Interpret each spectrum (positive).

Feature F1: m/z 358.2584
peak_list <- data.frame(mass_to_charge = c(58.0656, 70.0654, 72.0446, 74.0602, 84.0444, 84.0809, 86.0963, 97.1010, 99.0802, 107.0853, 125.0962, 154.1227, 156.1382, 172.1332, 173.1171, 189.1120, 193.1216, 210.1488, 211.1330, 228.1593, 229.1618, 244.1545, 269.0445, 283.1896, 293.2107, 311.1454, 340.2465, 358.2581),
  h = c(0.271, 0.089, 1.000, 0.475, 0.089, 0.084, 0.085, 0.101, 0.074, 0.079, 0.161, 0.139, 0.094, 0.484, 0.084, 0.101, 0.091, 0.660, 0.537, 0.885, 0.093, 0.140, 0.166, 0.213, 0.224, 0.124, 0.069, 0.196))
Best ion formula, uncertain: C19H36NO5+. Observed at 162 s.
Peaks:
  58.0656 = C3H8N+
  70.0654 = C4H8N+
  72.0446 = C3H6NO+
  74.0602 = C3H8NO+
  84.0444 = C4H6NO+
  84.0809 = C5H10N+
  86.0963 = C5H12N+
  97.1010 = C7H13+
  99.0802 = C6H11O+
  107.0853 = C8H11+
  125.0962 = C8H13O+
  154.1227 = C9H16NO+
  156.1382 = C9H18NO+
  172.1332 = C9H18NO2+ (C10H18O3 lost)
  173.1171 = C9H17O3+ (C10H19NO2 lost)
  189.1120 = C9H17O4+ (C10H19NO lost)
  193.1216 = C12H17O2+ (C7H19NO3 lost)
  210.1488 = C12H20NO2+ (C7H16O3 lost)
  211.1330 = C12H19O3+ (C7H17NO2 lost)
  228.1593 = C12H22NO3+ (C7H14O2 lost)
  244.1545 = C12H22NO4+ (C7H14O lost)
  283.1896 = C16H27O4+ (C3H9NO lost)
  293.2107 = C18H29O3+ (CH7NO2 lost)
  340.2465 = C19H34NO4+ (H2O lost)
  358.2581 = precursor

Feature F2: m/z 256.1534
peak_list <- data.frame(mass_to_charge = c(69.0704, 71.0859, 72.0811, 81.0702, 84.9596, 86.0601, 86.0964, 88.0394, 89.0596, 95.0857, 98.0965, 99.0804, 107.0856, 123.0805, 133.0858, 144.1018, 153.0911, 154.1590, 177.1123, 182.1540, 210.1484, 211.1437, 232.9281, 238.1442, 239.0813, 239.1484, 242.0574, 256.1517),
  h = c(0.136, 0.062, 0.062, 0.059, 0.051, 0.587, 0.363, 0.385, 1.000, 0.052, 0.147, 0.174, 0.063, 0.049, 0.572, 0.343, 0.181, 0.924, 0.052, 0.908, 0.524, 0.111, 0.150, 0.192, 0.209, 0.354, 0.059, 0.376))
Likely formula C13H21NO4 ([M+H]+, ion C13H22NO4+). Observed at 166 s.
Peaks:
  69.0704 = C5H9+ (C8H13NO4 lost)
  71.0859 = C5H11+ (C8H11NO4 lost)
  72.0811 = C4H10N+ (C9H12O4 lost)
  81.0702 = C6H9+ (C7H13NO4 lost)
  86.0601 = C4H8NO+ (C9H14O3 lost)
  86.0964 = C5H12N+ (C8H10O4 lost)
  88.0394 = C3H6NO2+ (C10H16O2 lost)
  89.0596 = C4H9O2+ (C9H13NO2 lost)
  95.0857 = C7H11+ (C6H11NO4 lost)
  98.0965 = C6H12N+ (C7H10O4 lost)
  99.0804 = C6H11O+ (C7H11NO3 lost)
  107.0856 = C8H11+ (C5H11NO4 lost)
  123.0805 = C8H11O+ (C5H11NO3 lost)
  133.0858 = C6H13O3+ (C7H9NO lost)
  144.1018 = C7H14NO2+ (C6H8O2 lost)
  153.0911 = C9H13O2+ (C4H9NO2 lost)
  154.1590 = C10H20N+ (C3H2O4 lost)
  177.1123 = C8H17O4+ (C5H5N lost)
  182.1540 = C11H20NO+ (C2H2O3 lost)
  210.1484 = C12H20NO2+ (CH2O2 lost)
  238.1442 = C13H20NO3+ (H2O lost)
  256.1517 = precursor

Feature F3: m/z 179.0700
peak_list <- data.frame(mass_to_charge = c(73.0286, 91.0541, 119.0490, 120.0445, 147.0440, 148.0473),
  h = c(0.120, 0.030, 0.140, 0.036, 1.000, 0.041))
Composition C10H11O3+; not identified further. Likely class: Cinnamic acids and derivatives. Observed at 167 s.
Peaks:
  73.0286 = C3H5O2+ (C7H6O lost)
  119.0490 = C8H7O+ (C2H4O2 lost)
  147.0440 = C9H7O2+ (CH4O lost)

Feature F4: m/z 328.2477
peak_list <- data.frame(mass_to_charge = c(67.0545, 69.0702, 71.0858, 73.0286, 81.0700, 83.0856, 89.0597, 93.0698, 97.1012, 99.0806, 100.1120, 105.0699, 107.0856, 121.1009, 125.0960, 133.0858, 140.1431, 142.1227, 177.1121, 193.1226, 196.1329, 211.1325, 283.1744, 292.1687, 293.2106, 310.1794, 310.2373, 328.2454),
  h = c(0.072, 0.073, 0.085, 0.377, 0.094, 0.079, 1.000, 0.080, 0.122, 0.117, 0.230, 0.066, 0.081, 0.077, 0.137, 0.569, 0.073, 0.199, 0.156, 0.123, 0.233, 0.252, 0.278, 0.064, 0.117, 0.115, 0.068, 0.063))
Composition C18H34NO4+; not identified further. Observed at 171 s.
Peaks:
  67.0545 = C5H7+
  69.0702 = C5H9+
  71.0858 = C5H11+
  73.0286 = C3H5O2+
  81.0700 = C6H9+
  83.0856 = C6H11+
  93.0698 = C7H9+
  97.1012 = C7H13+
  99.0806 = C6H11O+
  105.0699 = C8H9+
  107.0856 = C8H11+
  121.1009 = C9H13+
  125.0960 = C8H13O+
  196.1329 = C11H18NO2+ (C7H16O2 lost)
  211.1325 = C12H19O3+ (C6H15NO lost)
  293.2106 = C18H29O3+ (H2O + NH3 lost)
  310.2373 = C18H32NO3+ (H2O lost)
  328.2454 = precursor

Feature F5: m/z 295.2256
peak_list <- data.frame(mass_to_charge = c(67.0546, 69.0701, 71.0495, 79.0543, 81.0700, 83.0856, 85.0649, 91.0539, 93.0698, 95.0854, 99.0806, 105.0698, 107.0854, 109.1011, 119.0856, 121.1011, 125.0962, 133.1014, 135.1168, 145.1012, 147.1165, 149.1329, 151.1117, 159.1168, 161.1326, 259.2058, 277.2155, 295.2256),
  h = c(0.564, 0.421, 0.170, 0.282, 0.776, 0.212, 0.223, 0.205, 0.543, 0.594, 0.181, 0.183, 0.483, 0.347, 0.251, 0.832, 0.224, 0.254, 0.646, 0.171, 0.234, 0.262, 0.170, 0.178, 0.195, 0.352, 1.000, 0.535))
Composition C18H31O3+; not identified further. Observed at 176 s.
Peaks:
  67.0546 = C5H7+
  69.0701 = C5H9+
  71.0495 = C4H7O+
  79.0543 = C6H7+
  81.0700 = C6H9+
  83.0856 = C6H11+
  85.0649 = C5H9O+
  91.0539 = C7H7+
  93.0698 = C7H9+
  95.0854 = C7H11+
  99.0806 = C6H11O+ (C12H20O2 lost)
  105.0698 = C8H9+ (C10H22O3 lost)
  107.0854 = C8H11+ (C10H20O3 lost)
  109.1011 = C8H13+ (C10H18O3 lost)
  119.0856 = C9H11+ (C9H20O3 lost)
  121.1011 = C9H13+ (C9H18O3 lost)
  125.0962 = C8H13O+ (C10H18O2 lost)
  133.1014 = C10H13+ (C8H18O3 lost)
  135.1168 = C10H15+ (C8H16O3 lost)
  145.1012 = C11H13+ (C7H18O3 lost)
  147.1165 = C11H15+ (C7H16O3 lost)
  149.1329 = C11H17+ (C7H14O3 lost)
  151.1117 = C10H15O+ (C8H16O2 lost)
  159.1168 = C12H15+ (C6H16O3 lost)
  161.1326 = C12H17+ (C6H14O3 lost)
  259.2058 = C18H27O+ (2 H2O lost)
  277.2155 = C18H29O2+ (H2O lost)
  295.2256 = precursor

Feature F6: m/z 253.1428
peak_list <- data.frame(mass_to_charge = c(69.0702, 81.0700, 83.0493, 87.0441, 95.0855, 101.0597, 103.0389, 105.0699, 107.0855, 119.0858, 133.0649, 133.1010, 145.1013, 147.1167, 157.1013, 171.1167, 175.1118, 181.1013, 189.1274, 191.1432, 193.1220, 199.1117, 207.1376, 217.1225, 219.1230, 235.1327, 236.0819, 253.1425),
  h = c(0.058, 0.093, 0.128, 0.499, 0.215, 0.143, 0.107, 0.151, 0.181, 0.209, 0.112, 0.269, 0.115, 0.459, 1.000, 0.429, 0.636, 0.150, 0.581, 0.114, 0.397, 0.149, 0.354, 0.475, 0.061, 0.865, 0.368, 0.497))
Composition C14H21O4+; not identified further. Observed at 178 s.
Peaks:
  69.0702 = C5H9+ (C9H12O4 lost)
  81.0700 = C6H9+ (C8H12O4 lost)
  83.0493 = C5H7O+ (C9H14O3 lost)
  87.0441 = C4H7O2+ (C10H14O2 lost)
  95.0855 = C7H11+ (C7H10O4 lost)
  101.0597 = C5H9O2+ (C9H12O2 lost)
  103.0389 = C4H7O3+ (C10H14O lost)
  105.0699 = C8H9+ (C6H12O4 lost)
  107.0855 = C8H11+ (C6H10O4 lost)
  119.0858 = C9H11+ (C5H10O4 lost)
  133.0649 = C9H9O+ (C5H12O3 lost)
  133.1010 = C10H13+ (C4H8O4 lost)
  145.1013 = C11H13+ (C3H8O4 lost)
  147.1167 = C11H15+ (C3H6O4 lost)
  157.1013 = C12H13+ (C2H8O4 lost)
  171.1167 = C13H15+ (CH6O4 lost)
  175.1118 = C12H15O+ (C2H6O3 lost)
  181.1013 = C14H13+ (H8O4 lost)
  189.1274 = C13H17O+ (CH2O2 + H2O lost)
  191.1432 = C13H19O+ (CH2O3 lost)
  193.1220 = C12H17O2+ (C2H4O2 lost)
  199.1117 = C14H15O+ (3 H2O lost)
  207.1376 = C13H19O2+ (CH2O2 lost)
  217.1225 = C14H17O2+ (2 H2O lost)
  235.1327 = C14H19O3+ (H2O lost)
  253.1425 = precursor

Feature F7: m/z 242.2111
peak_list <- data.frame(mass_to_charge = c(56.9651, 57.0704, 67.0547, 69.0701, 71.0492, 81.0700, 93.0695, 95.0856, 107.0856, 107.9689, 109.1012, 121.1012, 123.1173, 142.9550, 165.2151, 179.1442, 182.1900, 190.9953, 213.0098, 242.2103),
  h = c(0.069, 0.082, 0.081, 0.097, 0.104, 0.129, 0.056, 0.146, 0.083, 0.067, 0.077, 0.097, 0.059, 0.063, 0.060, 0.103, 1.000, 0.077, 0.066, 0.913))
Likely formula C14H27NO2 ([M+H]+, ion C14H28NO2+). Observed at 179 s.
Structure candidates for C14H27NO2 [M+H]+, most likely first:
  0.10 N-(11-oxododecyl)acetamide, CC(=O)CCCCCCCCCCNC(C)=O
  0.06 2-aminododec-8-en-3-yl acetate, CCCC=CCCCCC(OC(C)=O)C(C)N
  0.84 other
Peaks:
  57.0704 = C4H9+ (C10H19NO2 lost)
  67.0547 = C5H7+ (C9H21NO2 lost)
  69.0701 = C5H9+ (C9H19NO2 lost)
  71.0492 = C4H7O+ (C10H21NO lost)
  81.0700 = C6H9+ (C8H19NO2 lost)
  93.0695 = C7H9+ (C7H19NO2 lost)
  95.0856 = C7H11+ (C7H17NO2 lost)
  107.0856 = C8H11+ (C6H17NO2 lost)
  109.1012 = C8H13+ (C6H15NO2 lost)
  121.1012 = C9H13+ (C5H15NO2 lost)
  123.1173 = C9H15+ (C5H13NO2 lost)
  182.1900 = C12H24N+ (C2H4O2 lost)
  242.2103 = precursor

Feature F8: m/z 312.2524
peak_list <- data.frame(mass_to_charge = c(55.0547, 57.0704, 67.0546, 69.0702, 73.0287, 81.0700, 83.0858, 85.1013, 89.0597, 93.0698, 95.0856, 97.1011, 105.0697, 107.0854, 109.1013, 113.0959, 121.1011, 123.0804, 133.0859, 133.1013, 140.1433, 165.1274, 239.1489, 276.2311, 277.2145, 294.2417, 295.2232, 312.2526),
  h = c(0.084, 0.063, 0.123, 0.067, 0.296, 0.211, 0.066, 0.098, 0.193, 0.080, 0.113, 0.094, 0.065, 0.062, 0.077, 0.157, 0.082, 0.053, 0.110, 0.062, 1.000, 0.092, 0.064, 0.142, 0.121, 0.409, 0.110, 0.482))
Composition C18H34NO3+; not identified further. Observed at 181 s.
Peaks:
  55.0547 = C4H7+
  57.0704 = C4H9+
  67.0546 = C5H7+
  69.0702 = C5H9+
  73.0287 = C3H5O2+
  81.0700 = C6H9+
  83.0858 = C6H11+
  85.1013 = C6H13+
  93.0698 = C7H9+
  95.0856 = C7H11+
  97.1011 = C7H13+
  105.0697 = C8H9+
  107.0854 = C8H11+
  109.1013 = C8H13+
  113.0959 = C7H13O+ (C11H21NO2 lost)
  121.1011 = C9H13+ (C9H21NO3 lost)
  123.0804 = C8H11O+ (C10H23NO2 lost)
  133.1013 = C10H13+ (C8H21NO3 lost)
  140.1433 = C9H18N+ (C9H16O3 lost)
  165.1274 = C11H17O+ (C7H17NO2 lost)
  276.2311 = C18H30NO+ (2 H2O lost)
  277.2145 = C18H29O2+ (H2O + NH3 lost)
  294.2417 = C18H32NO2+ (H2O lost)
  312.2526 = precursor

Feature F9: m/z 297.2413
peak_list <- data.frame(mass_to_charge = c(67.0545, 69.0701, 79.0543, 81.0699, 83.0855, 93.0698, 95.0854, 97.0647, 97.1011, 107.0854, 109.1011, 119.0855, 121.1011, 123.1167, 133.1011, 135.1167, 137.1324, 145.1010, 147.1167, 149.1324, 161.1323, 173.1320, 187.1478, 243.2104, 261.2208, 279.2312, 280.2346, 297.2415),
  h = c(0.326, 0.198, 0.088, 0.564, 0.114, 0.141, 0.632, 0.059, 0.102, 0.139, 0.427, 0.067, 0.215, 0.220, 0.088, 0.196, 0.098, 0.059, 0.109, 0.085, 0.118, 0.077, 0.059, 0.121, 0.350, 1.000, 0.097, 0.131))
Composition C18H33O3+; not identified further. Observed at 182 s.
Peaks:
  67.0545 = C5H7+
  69.0701 = C5H9+
  79.0543 = C6H7+
  81.0699 = C6H9+
  83.0855 = C6H11+
  93.0698 = C7H9+
  95.0854 = C7H11+
  97.0647 = C6H9O+
  97.1011 = C7H13+
  107.0854 = C8H11+ (C10H22O3 lost)
  109.1011 = C8H13+ (C10H20O3 lost)
  119.0855 = C9H11+ (C9H22O3 lost)
  121.1011 = C9H13+ (C9H20O3 lost)
  123.1167 = C9H15+ (C9H18O3 lost)
  133.1011 = C10H13+ (C8H20O3 lost)
  135.1167 = C10H15+ (C8H18O3 lost)
  137.1324 = C10H17+ (C8H16O3 lost)
  145.1010 = C11H13+ (C7H20O3 lost)
  147.1167 = C11H15+ (C7H18O3 lost)
  149.1324 = C11H17+ (C7H16O3 lost)
  161.1323 = C12H17+ (C6H16O3 lost)
  243.2104 = C18H27+ (3 H2O lost)
  261.2208 = C18H29O+ (2 H2O lost)
  279.2312 = C18H31O2+ (H2O lost)
  297.2415 = precursor

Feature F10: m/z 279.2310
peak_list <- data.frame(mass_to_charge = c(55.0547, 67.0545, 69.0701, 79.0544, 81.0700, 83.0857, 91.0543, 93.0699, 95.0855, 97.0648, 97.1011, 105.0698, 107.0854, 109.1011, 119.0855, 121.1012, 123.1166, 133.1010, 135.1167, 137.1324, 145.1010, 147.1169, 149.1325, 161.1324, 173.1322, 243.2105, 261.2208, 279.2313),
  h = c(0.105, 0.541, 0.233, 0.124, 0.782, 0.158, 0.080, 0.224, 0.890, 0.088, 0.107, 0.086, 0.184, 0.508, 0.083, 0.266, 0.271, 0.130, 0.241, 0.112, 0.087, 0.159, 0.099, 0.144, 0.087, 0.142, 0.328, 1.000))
Composition C18H31O2+; not identified further. Likely class: Fatty Acyls. Observed at 182 s.
Peaks:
  55.0547 = C4H7+
  67.0545 = C5H7+
  69.0701 = C5H9+
  79.0544 = C6H7+
  81.0700 = C6H9+ (C12H22O2 lost)
  83.0857 = C6H11+ (C12H20O2 lost)
  91.0543 = C7H7+ (C11H24O2 lost)
  93.0699 = C7H9+ (C11H22O2 lost)
  95.0855 = C7H11+ (C11H20O2 lost)
  97.0648 = C6H9O+ (C12H22O lost)
  97.1011 = C7H13+ (C11H18O2 lost)
  105.0698 = C8H9+ (C10H22O2 lost)
  107.0854 = C8H11+ (C10H20O2 lost)
  109.1011 = C8H13+ (C10H18O2 lost)
  119.0855 = C9H11+ (C9H20O2 lost)
  121.1012 = C9H13+ (C9H18O2 lost)
  123.1166 = C9H15+ (C9H16O2 lost)
  133.1010 = C10H13+ (C8H18O2 lost)
  135.1167 = C10H15+ (C8H16O2 lost)
  137.1324 = C10H17+ (C8H14O2 lost)
  145.1010 = C11H13+ (C7H18O2 lost)
  147.1169 = C11H15+ (C7H16O2 lost)
  149.1325 = C11H17+ (C7H14O2 lost)
  161.1324 = C12H17+ (C6H14O2 lost)
  243.2105 = C18H27+ (2 H2O lost)
  261.2208 = C18H29O+ (H2O lost)
  279.2313 = precursor

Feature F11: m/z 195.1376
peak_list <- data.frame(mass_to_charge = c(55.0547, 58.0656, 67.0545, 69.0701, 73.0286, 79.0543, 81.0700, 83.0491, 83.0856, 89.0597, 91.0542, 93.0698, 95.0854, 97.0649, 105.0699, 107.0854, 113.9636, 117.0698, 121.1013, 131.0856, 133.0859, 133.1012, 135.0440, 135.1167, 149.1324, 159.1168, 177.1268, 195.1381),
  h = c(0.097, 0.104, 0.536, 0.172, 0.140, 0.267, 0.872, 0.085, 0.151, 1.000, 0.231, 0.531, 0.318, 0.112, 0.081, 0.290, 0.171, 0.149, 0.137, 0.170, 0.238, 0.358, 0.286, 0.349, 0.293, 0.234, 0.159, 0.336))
Composition C12H19O2+; not identified further. Observed at 184 s.
Peaks:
  55.0547 = C4H7+ (C8H12O2 lost)
  67.0545 = C5H7+ (C7H12O2 lost)
  69.0701 = C5H9+ (C7H10O2 lost)
  73.0286 = C3H5O2+ (C9H14 lost)
  79.0543 = C6H7+ (C6H12O2 lost)
  81.0700 = C6H9+ (C6H10O2 lost)
  83.0491 = C5H7O+ (C7H12O lost)
  83.0856 = C6H11+ (C6H8O2 lost)
  91.0542 = C7H7+ (C5H12O2 lost)
  93.0698 = C7H9+ (C5H10O2 lost)
  95.0854 = C7H11+ (C5H8O2 lost)
  97.0649 = C6H9O+ (C6H10O lost)
  105.0699 = C8H9+ (C4H10O2 lost)
  107.0854 = C8H11+ (C4H8O2 lost)
  117.0698 = C9H9+ (C3H10O2 lost)
  121.1013 = C9H13+ (C3H6O2 lost)
  131.0856 = C10H11+ (C2H8O2 lost)
  133.1012 = C10H13+ (C2H6O2 lost)
  135.1167 = C10H15+ (C2H4O2 lost)
  149.1324 = C11H17+ (CH2O2 lost)
  159.1168 = C12H15+ (2 H2O lost)
  177.1268 = C12H17O+ (H2O lost)
  195.1381 = precursor

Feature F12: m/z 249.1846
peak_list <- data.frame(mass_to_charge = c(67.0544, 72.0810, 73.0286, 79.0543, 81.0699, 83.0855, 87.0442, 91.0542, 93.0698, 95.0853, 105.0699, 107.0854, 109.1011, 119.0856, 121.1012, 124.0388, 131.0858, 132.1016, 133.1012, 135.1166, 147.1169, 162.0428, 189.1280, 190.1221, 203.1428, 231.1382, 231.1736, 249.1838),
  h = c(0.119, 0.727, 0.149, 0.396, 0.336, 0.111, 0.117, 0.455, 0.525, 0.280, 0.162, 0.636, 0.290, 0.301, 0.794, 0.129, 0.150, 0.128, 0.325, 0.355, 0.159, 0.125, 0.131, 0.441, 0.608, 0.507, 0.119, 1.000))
Composition C16H25O2+; not identified further. Observed at 187 s.
Peaks:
  67.0544 = C5H7+ (C11H18O2 lost)
  73.0286 = C3H5O2+ (C13H20 lost)
  79.0543 = C6H7+ (C10H18O2 lost)
  81.0699 = C6H9+ (C10H16O2 lost)
  83.0855 = C6H11+ (C10H14O2 lost)
  87.0442 = C4H7O2+ (C12H18 lost)
  91.0542 = C7H7+ (C9H18O2 lost)
  93.0698 = C7H9+ (C9H16O2 lost)
  95.0853 = C7H11+ (C9H14O2 lost)
  105.0699 = C8H9+ (C8H16O2 lost)
  107.0854 = C8H11+ (C8H14O2 lost)
  109.1011 = C8H13+ (C8H12O2 lost)
  119.0856 = C9H11+ (C7H14O2 lost)
  121.1012 = C9H13+ (C7H12O2 lost)
  131.0858 = C10H11+ (C6H14O2 lost)
  133.1012 = C10H13+ (C6H12O2 lost)
  135.1166 = C10H15+ (C6H10O2 lost)
  147.1169 = C11H15+ (C5H10O2 lost)
  189.1280 = C13H17O+ (C3H8O lost)
  203.1428 = C14H19O+ (C2H6O lost)
  231.1736 = C16H23O+ (H2O lost)
  249.1838 = precursor

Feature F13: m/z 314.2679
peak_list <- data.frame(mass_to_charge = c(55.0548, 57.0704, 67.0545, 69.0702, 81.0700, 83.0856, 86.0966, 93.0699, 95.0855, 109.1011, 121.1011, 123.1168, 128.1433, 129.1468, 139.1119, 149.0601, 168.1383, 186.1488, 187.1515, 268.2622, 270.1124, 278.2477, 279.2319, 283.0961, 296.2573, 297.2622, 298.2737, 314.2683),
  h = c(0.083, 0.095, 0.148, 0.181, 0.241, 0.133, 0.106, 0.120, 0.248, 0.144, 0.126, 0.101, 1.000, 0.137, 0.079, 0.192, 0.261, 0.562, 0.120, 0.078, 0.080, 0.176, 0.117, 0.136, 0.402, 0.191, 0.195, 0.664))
Composition C18H36NO3+; not identified further. Observed at 188 s.
Peaks:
  55.0548 = C4H7+
  57.0704 = C4H9+
  67.0545 = C5H7+
  69.0702 = C5H9+
  81.0700 = C6H9+
  83.0856 = C6H11+
  86.0966 = C5H12N+
  93.0699 = C7H9+
  95.0855 = C7H11+
  109.1011 = C8H13+
  121.1011 = C9H13+ (C9H23NO3 lost)
  123.1168 = C9H15+ (C9H21NO3 lost)
  128.1433 = C8H18N+ (C10H18O3 lost)
  139.1119 = C9H15O+ (C9H21NO2 lost)
  168.1383 = C10H18NO+ (C8H18O2 lost)
  186.1488 = C10H20NO2+ (C8H16O lost)
  268.2622 = C17H34NO+ (CH2O2 lost)
  278.2477 = C18H32NO+ (2 H2O lost)
  279.2319 = C18H31O2+ (H2O + NH3 lost)
  296.2573 = C18H34NO2+ (H2O lost)
  314.2683 = precursor

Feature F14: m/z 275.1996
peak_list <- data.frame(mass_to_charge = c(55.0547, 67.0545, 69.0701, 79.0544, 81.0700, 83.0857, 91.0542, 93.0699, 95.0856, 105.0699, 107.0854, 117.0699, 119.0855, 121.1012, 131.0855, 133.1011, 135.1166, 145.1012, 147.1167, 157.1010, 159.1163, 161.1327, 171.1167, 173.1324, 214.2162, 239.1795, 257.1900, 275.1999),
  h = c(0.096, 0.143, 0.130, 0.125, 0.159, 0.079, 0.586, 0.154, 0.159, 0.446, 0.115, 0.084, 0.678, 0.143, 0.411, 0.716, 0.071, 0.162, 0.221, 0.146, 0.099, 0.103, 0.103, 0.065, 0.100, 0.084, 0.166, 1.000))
Composition C18H27O2+; not identified further. Observed at 188 s.
Peaks:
  55.0547 = C4H7+
  67.0545 = C5H7+
  69.0701 = C5H9+
  79.0544 = C6H7+ (C12H20O2 lost)
  81.0700 = C6H9+ (C12H18O2 lost)
  83.0857 = C6H11+ (C12H16O2 lost)
  91.0542 = C7H7+ (C11H20O2 lost)
  93.0699 = C7H9+ (C11H18O2 lost)
  95.0856 = C7H11+ (C11H16O2 lost)
  105.0699 = C8H9+ (C10H18O2 lost)
  107.0854 = C8H11+ (C10H16O2 lost)
  117.0699 = C9H9+ (C9H18O2 lost)
  119.0855 = C9H11+ (C9H16O2 lost)
  121.1012 = C9H13+ (C9H14O2 lost)
  131.0855 = C10H11+ (C8H16O2 lost)
  133.1011 = C10H13+ (C8H14O2 lost)
  135.1166 = C10H15+ (C8H12O2 lost)
  145.1012 = C11H13+ (C7H14O2 lost)
  147.1167 = C11H15+ (C7H12O2 lost)
  157.1010 = C12H13+ (C6H14O2 lost)
  159.1163 = C12H15+ (C6H12O2 lost)
  161.1327 = C12H17+ (C6H10O2 lost)
  171.1167 = C13H15+ (C5H12O2 lost)
  173.1324 = C13H17+ (C5H10O2 lost)
  239.1795 = C18H23+ (2 H2O lost)
  257.1900 = C18H25O+ (H2O lost)
  275.1999 = precursor

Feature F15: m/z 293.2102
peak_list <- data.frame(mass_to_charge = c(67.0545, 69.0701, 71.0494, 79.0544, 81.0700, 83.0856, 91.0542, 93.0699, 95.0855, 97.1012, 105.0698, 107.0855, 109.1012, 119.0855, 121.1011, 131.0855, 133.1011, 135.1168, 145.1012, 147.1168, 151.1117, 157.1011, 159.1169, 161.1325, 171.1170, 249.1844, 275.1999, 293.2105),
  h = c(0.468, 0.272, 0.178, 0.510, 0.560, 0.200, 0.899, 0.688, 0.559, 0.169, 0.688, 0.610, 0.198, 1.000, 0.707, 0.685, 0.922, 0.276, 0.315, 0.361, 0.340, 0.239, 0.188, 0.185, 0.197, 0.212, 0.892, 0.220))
Composition C18H29O3+; not identified further. Likely class: Fatty Acyls. Observed at 188 s.
Peaks:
  67.0545 = C5H7+
  69.0701 = C5H9+
  71.0494 = C4H7O+
  79.0544 = C6H7+
  81.0700 = C6H9+
  83.0856 = C6H11+
  91.0542 = C7H7+
  93.0699 = C7H9+
  95.0855 = C7H11+ (C11H18O3 lost)
  97.1012 = C7H13+ (C11H16O3 lost)
  105.0698 = C8H9+ (C10H20O3 lost)
  107.0855 = C8H11+ (C10H18O3 lost)
  109.1012 = C8H13+ (C10H16O3 lost)
  119.0855 = C9H11+ (C9H18O3 lost)
  121.1011 = C9H13+ (C9H16O3 lost)
  131.0855 = C10H11+ (C8H18O3 lost)
  133.1011 = C10H13+ (C8H16O3 lost)
  135.1168 = C10H15+ (C8H14O3 lost)
  145.1012 = C11H13+ (C7H16O3 lost)
  147.1168 = C11H15+ (C7H14O3 lost)
  151.1117 = C10H15O+ (C8H14O2 lost)
  157.1011 = C12H13+ (C6H16O3 lost)
  159.1169 = C12H15+ (C6H14O3 lost)
  161.1325 = C12H17+ (C6H12O3 lost)
  249.1844 = C16H25O2+ (C2H4O lost)
  275.1999 = C18H27O2+ (H2O lost)
  293.2105 = precursor

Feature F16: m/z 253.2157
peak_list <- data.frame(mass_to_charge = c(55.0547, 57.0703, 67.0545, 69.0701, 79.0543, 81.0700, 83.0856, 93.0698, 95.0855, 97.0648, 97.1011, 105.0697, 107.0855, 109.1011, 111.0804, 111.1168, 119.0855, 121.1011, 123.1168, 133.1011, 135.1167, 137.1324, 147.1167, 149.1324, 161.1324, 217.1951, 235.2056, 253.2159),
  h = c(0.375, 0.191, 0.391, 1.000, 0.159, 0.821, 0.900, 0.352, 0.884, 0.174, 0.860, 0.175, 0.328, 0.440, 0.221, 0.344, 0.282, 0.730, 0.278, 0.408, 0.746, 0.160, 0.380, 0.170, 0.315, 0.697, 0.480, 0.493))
Composition C16H29O2+; not identified further. Observed at 191 s.
Peaks:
  55.0547 = C4H7+ (C12H22O2 lost)
  57.0703 = C4H9+ (C12H20O2 lost)
  67.0545 = C5H7+ (C11H22O2 lost)
  69.0701 = C5H9+ (C11H20O2 lost)
  79.0543 = C6H7+ (C10H22O2 lost)
  81.0700 = C6H9+ (C10H20O2 lost)
  83.0856 = C6H11+ (C10H18O2 lost)
  93.0698 = C7H9+ (C9H20O2 lost)
  95.0855 = C7H11+ (C9H18O2 lost)
  97.0648 = C6H9O+ (C10H20O lost)
  97.1011 = C7H13+ (C9H16O2 lost)
  105.0697 = C8H9+ (C8H20O2 lost)
  107.0855 = C8H11+ (C8H18O2 lost)
  109.1011 = C8H13+ (C8H16O2 lost)
  111.0804 = C7H11O+ (C9H18O lost)
  111.1168 = C8H15+ (C8H14O2 lost)
  119.0855 = C9H11+ (C7H18O2 lost)
  121.1011 = C9H13+ (C7H16O2 lost)
  123.1168 = C9H15+ (C7H14O2 lost)
  133.1011 = C10H13+ (C6H16O2 lost)
  135.1167 = C10H15+ (C6H14O2 lost)
  137.1324 = C10H17+ (C6H12O2 lost)
  149.1324 = C11H17+ (C5H12O2 lost)
  217.1951 = C16H25+ (2 H2O lost)
  235.2056 = C16H27O+ (H2O lost)
  253.2159 = precursor

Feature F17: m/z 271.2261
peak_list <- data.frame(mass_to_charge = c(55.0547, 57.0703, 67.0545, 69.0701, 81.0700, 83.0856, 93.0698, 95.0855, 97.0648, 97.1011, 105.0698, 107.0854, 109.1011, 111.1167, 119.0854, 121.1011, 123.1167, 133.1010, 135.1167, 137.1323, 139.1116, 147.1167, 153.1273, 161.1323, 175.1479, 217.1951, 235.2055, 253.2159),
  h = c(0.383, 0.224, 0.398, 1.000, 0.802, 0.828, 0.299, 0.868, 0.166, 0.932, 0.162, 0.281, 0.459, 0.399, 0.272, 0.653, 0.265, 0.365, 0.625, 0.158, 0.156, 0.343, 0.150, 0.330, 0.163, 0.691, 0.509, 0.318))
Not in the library, but it fragments like FA 16:1 offset by +15.9949 = +O. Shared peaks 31, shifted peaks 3. Formula C16H30O3, [M+H]+. Reads as an extra oxygen (hydroxylated or oxidized form). The scaffold is a hypothesis. Observed at 191 s.
Peaks:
  55.0547 = C4H7+
  57.0703 = C4H9+
  67.0545 = C5H7+
  69.0701 = C5H9+
  81.0700 = C6H9+ (C10H22O3 lost)
  83.0856 = C6H11+ (C10H20O3 lost)
  93.0698 = C7H9+ (C9H22O3 lost)
  95.0855 = C7H11+ (C9H20O3 lost)
  97.0648 = C6H9O+ (C10H22O2 lost)
  97.1011 = C7H13+ (C9H18O3 lost)
  107.0854 = C8H11+ (C8H20O3 lost)
  109.1011 = C8H13+ (C8H18O3 lost)
  111.1167 = C8H15+ (C8H16O3 lost)
  121.1011 = C9H13+ (C7H18O3 lost)
  123.1167 = C9H15+ (C7H16O3 lost)
  135.1167 = C10H15+ (C6H16O3 lost)
  137.1323 = C10H17+ (C6H14O3 lost)
  139.1116 = C9H15O+ (C7H16O2 lost)
  153.1273 = C10H17O+ (C6H14O2 lost)
  235.2055 = C16H27O+ (2 H2O lost)
  253.2159 = C16H29O2+ (H2O lost)

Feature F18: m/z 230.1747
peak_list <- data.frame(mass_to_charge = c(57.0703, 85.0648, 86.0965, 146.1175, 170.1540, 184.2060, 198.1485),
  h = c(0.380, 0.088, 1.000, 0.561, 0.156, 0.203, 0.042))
Likely formula C12H23NO3 ([M+H]+, ion C12H24NO3+). Likely class: Carboxylic acids and derivatives. Observed at 192 s.
Peaks:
  57.0703 = C4H9+ (C8H15NO3 lost)
  85.0648 = C5H9O+ (C7H15NO2 lost)
  86.0965 = C5H12N+ (C7H12O3 lost)
  146.1175 = C7H16NO2+ (C5H8O lost)
  170.1540 = C10H20NO+ (C2H4O2 lost)
  198.1485 = C11H20NO2+ (CH4O lost)

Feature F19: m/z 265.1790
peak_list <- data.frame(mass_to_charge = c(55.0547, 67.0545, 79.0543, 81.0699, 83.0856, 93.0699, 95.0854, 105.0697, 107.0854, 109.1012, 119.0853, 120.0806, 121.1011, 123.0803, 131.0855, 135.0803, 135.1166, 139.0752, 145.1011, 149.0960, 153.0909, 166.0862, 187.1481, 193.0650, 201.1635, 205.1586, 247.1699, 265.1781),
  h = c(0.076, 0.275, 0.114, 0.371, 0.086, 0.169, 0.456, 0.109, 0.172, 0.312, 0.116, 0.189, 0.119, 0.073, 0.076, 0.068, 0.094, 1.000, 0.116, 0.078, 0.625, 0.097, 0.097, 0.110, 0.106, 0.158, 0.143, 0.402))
Formula only (level 4): ion C16H25O3+; adduct uncertain. Observed at 192 s.
Peaks:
  55.0547 = C4H7+
  67.0545 = C5H7+ (C11H18O3 lost)
  79.0543 = C6H7+ (C10H18O3 lost)
  81.0699 = C6H9+ (C10H16O3 lost)
  83.0856 = C6H11+ (C10H14O3 lost)
  93.0699 = C7H9+ (C9H16O3 lost)
  95.0854 = C7H11+ (C9H14O3 lost)
  105.0697 = C8H9+ (C8H16O3 lost)
  107.0854 = C8H11+ (C8H14O3 lost)
  109.1012 = C8H13+ (C8H12O3 lost)
  119.0853 = C9H11+ (C7H14O3 lost)
  121.1011 = C9H13+ (C7H12O3 lost)
  123.0803 = C8H11O+ (C8H14O2 lost)
  131.0855 = C10H11+ (C6H14O3 lost)
  135.0803 = C9H11O+ (C7H14O2 lost)
  135.1166 = C10H15+ (C6H10O3 lost)
  139.0752 = C8H11O2+ (C8H14O lost)
  145.1011 = C11H13+ (C5H12O3 lost)
  149.0960 = C10H13O+ (C6H12O2 lost)
  153.0909 = C9H13O2+ (C7H12O lost)
  187.1481 = C14H19+ (C2H6O3 lost)
  201.1635 = C15H21+ (CH2O2 + H2O lost)
  205.1586 = C14H21O+ (C2H4O2 lost)
  247.1699 = C16H23O2+ (H2O lost)
  265.1781 = precursor

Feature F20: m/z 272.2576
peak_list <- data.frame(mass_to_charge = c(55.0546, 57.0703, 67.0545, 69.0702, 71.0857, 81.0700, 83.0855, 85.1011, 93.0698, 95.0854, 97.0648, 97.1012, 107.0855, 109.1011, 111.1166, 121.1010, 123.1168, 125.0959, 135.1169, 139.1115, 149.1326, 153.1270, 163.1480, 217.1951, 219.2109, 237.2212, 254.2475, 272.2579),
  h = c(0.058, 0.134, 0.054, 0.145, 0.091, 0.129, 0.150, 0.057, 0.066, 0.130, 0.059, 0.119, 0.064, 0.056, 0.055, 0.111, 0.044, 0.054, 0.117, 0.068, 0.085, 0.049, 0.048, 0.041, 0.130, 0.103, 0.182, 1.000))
Composition C16H34NO2+; not identified further. Observed at 193 s.
Peaks:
  55.0546 = C4H7+
  57.0703 = C4H9+
  67.0545 = C5H7+
  69.0702 = C5H9+
  71.0857 = C5H11+
  81.0700 = C6H9+ (C10H25NO2 lost)
  83.0855 = C6H11+ (C10H23NO2 lost)
  85.1011 = C6H13+ (C10H21NO2 lost)
  93.0698 = C7H9+ (C9H25NO2 lost)
  95.0854 = C7H11+ (C9H23NO2 lost)
  97.0648 = C6H9O+ (C10H25NO lost)
  97.1012 = C7H13+ (C9H21NO2 lost)
  107.0855 = C8H11+ (C8H23NO2 lost)
  109.1011 = C8H13+ (C8H21NO2 lost)
  111.1166 = C8H15+ (C8H19NO2 lost)
  121.1010 = C9H13+ (C7H21NO2 lost)
  123.1168 = C9H15+ (C7H19NO2 lost)
  125.0959 = C8H13O+ (C8H21NO lost)
  135.1169 = C10H15+ (C6H19NO2 lost)
  139.1115 = C9H15O+ (C7H19NO lost)
  149.1326 = C11H17+ (C5H17NO2 lost)
  219.2109 = C16H27+ (2 H2O + NH3 lost)
  237.2212 = C16H29O+ (H2O + NH3 lost)
  254.2475 = C16H32NO+ (H2O lost)
  272.2579 = precursor

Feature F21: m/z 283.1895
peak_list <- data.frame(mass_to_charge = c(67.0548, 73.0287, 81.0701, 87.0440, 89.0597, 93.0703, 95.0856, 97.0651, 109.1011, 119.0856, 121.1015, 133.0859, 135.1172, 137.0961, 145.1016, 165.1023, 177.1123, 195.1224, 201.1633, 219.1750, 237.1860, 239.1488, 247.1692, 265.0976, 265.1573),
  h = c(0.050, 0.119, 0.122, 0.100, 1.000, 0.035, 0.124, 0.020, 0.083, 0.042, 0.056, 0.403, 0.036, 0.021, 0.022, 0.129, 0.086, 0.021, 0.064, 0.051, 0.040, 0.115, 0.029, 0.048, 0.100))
Composition C16H27O4+; not identified further. Observed at 193 s.
Peaks:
  67.0548 = C5H7+
  73.0287 = C3H5O2+
  81.0701 = C6H9+
  87.0440 = C4H7O2+ (C12H20O2 lost)
  95.0856 = C7H11+ (C9H16O4 lost)
  109.1011 = C8H13+ (C8H14O4 lost)
  119.0856 = C9H11+ (C7H16O4 lost)
  121.1015 = C9H13+ (C7H14O4 lost)
  201.1633 = C15H21+ (CH6O4 lost)
  219.1750 = C15H23O+ (CH2O2 + H2O lost)
  237.1860 = C15H25O2+ (CH2O2 lost)

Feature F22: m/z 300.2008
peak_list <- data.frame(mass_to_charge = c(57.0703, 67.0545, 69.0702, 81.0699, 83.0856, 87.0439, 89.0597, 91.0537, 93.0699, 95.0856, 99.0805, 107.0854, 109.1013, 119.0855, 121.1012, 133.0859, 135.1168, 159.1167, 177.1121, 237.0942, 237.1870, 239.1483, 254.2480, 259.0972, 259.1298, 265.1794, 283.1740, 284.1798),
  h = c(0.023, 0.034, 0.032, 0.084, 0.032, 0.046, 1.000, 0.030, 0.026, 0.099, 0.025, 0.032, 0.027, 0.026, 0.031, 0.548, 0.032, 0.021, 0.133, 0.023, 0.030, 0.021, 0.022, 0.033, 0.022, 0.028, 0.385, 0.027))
C12H26O7, seen as [M+NH4]+; assigned to Hexaethylene glycol, OCCOCCOCCOCCOCCOCCO. Likely class: Organooxygen compounds. Observed at 196 s.
Structure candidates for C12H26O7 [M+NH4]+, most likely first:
  0.91 Hexaethylene glycol, OCCOCCOCCOCCOCCOCCO
  0.09 other
Peaks:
  81.0699 = C6H9+
  87.0439 = C4H7O2+
  89.0597 = C4H9O2+ (*CCOCCO)
  95.0856 = C7H11+
  133.0859 = C6H13O3+ (*CCOCCOCCO)
  283.1740 = C12H27O7+ (NH3 lost)

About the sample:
Source given for the study: environmental samples
Acquired on: Q Exactive
Preparation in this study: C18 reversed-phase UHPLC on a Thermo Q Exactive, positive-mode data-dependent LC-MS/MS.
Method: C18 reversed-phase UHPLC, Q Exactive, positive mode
Study: EMP 500 Metabolomics
